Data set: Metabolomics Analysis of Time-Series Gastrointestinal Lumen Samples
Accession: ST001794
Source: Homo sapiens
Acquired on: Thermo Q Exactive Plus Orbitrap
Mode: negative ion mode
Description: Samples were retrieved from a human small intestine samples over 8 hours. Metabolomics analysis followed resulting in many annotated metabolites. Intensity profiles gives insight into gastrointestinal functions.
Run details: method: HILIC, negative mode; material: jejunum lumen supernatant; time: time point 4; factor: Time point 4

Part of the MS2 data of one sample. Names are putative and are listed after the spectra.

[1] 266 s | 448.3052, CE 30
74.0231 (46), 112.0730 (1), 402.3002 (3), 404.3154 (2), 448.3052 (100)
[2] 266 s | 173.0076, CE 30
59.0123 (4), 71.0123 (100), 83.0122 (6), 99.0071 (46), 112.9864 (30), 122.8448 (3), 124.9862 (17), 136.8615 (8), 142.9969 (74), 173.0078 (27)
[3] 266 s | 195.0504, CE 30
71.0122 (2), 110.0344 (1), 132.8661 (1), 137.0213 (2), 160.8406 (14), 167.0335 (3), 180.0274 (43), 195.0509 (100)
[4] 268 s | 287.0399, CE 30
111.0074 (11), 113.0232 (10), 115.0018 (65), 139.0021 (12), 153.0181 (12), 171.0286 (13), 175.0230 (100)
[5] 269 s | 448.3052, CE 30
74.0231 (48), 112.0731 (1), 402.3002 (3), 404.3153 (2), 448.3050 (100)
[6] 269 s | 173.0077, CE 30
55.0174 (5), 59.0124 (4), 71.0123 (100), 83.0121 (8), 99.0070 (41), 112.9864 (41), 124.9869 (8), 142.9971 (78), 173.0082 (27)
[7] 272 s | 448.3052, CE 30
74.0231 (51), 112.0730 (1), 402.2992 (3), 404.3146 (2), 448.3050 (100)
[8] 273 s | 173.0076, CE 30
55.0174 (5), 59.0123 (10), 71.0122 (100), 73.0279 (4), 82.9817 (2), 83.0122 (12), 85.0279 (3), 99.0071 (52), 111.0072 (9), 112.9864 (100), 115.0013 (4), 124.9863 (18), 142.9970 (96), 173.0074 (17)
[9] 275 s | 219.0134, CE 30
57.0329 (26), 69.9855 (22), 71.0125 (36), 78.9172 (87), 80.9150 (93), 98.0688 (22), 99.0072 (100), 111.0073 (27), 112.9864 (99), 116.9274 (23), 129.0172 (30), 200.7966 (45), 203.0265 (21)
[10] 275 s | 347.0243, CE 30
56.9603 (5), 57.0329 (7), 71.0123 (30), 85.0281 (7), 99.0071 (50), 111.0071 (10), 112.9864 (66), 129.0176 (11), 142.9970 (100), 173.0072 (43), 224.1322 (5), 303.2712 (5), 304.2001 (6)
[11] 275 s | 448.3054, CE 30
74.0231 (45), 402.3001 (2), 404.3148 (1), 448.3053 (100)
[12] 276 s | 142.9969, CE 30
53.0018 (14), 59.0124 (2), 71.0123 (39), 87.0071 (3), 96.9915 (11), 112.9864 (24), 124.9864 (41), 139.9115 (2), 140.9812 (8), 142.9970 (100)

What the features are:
1 (448.3052): Ion formula C26H42NO5-; adduct and structure open. Likely class: Steroids and steroid derivatives.
Peak formulas, by exact mass: 448.3052 precursor; 404.3154 C25H42NO3- (CO2 lost); 402.3002 C25H40NO3- (CH2O2 lost); 74.0231 C2H4NO2-
2 (173.0076): Neutral formula C6H6O6 ([M-H]-); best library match Dehydroascorbic acid, SMILES O=C1OC(C(O)CO)C(=O)C1=O. Class: Organoheterocyclic compounds / Lactones.
Peak formulas, by exact mass: 173.0078 precursor; 142.9969 C5H3O5- (CH2O lost); 112.9864 C4HO4- (C2H4O2 lost); 99.0071 C4H3O3- (C2H2O3 lost); 83.0122 C4H3O2- (C2H2O4 lost); 71.0123 C3H3O2-; 59.0123 C2H3O2- acetate or sugar cross-ring ion
3 (195.0504): Ion formula C7H7N4O3-; adduct and structure open. Likely class: Imidazopyrimidines.
Peak formulas, by exact mass: 195.0509 precursor; 71.0122 C3H3O2-
4 (287.0399): Ion C11H11O9-, likely [M-H]- of C11H12O9; structure open.
Peak formulas, by exact mass: 175.0230 C6H7O6-; 171.0286 C7H7O5-; 153.0181 C7H5O4-; 115.0018 C4H3O4-; 113.0232 C5H5O3-; 111.0074 C5H3O3-
5 (448.3052): Ion formula C26H42NO5-; adduct and structure open. Likely class: Steroids and steroid derivatives.
Peak formulas, by exact mass: 448.3050 precursor; 402.3002 C25H40NO3- (CH2O2 lost); 74.0231 C2H4NO2-
6 (173.0077): Neutral formula C6H6O6 ([M-H]-); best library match Dehydroascorbic acid, SMILES O=C1OC(C(O)CO)C(=O)C1=O. Compound class: Organoheterocyclic compounds / Lactones.
Peak formulas, by exact mass: 173.0082 precursor; 142.9971 C5H3O5- (CH2O lost); 112.9864 C4HO4- (C2H4O2 lost); 99.0070 C4H3O3- (C2H2O3 lost); 83.0121 C4H3O2- (C2H2O4 lost); 71.0123 C3H3O2-; 59.0124 C2H3O2- acetate or sugar cross-ring ion; 55.0174 C3H3O-
7 (448.3052): Ion formula C26H42NO5-; adduct and structure open. Likely class: Steroids and steroid derivatives.
Peak formulas, by exact mass: 448.3050 precursor; 404.3146 C25H42NO3- (CO2 lost); 402.2992 C25H40NO3- (CH2O2 lost); 74.0231 C2H4NO2-
8 (173.0076): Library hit: Dehydroascorbic acid; C6H6O6; [M-H]-; O=C1OC(C(O)CO)C(=O)C1=O. Belongs to Lactones.
Peak formulas, by exact mass: 173.0074 precursor; 142.9970 C5H3O5- (CH2O lost); 115.0013 C4H3O4- (C2H2O2 lost); 112.9864 C4HO4- (C2H4O2 lost); 111.0072 C5H3O3- (CH2O3 lost); 99.0071 C4H3O3- (C2H2O3 lost); 85.0279 C4H5O2- (C2O4 lost); 83.0122 C4H3O2- (C2H2O4 lost); 73.0279 C3H5O2- (C3O4 lost); 71.0122 C3H3O2-; 59.0123 C2H3O2- acetate or sugar cross-ring ion; 55.0174 C3H3O-
9 (219.0134): Ion formula C7H7O8-; adduct and structure open.
Peak formulas, by exact mass: 129.0172 C5H5O4- (C2H2O4 lost); 112.9864 C4HO4-; 111.0073 C5H3O3-; 99.0072 C4H3O3-; 71.0125 C3H3O2-; 57.0329 C3H5O-
10 (347.0243): Ion formula C12H11O12-; adduct and structure open.
Peak formulas, by exact mass: 173.0072 C6H5O6-; 142.9970 C5H3O5-; 129.0176 C5H5O4-; 112.9864 C4HO4-; 111.0071 C5H3O3-; 99.0071 C4H3O3-; 85.0281 C4H5O2-; 71.0123 C3H3O2-; 57.0329 C3H5O-
11 (448.3054): Ion formula C26H42NO5-; adduct and structure open. Likely class: Steroids and steroid derivatives.
Peak formulas, by exact mass: 448.3053 precursor; 74.0231 C2H4NO2-
12 (142.9969): Ion formula C5H3O5-; adduct and structure open.
Peak formulas, by exact mass: 142.9970 precursor; 112.9864 C4HO4- (CH2O lost); 96.9915 C4HO3- (CH2O2 lost); 87.0071 C3H3O3- (C2O2 lost); 71.0123 C3H3O2- (C2O3 lost); 59.0124 C2H3O2- (C3O3 lost); 53.0018 C3HO- (C2H2O4 lost)
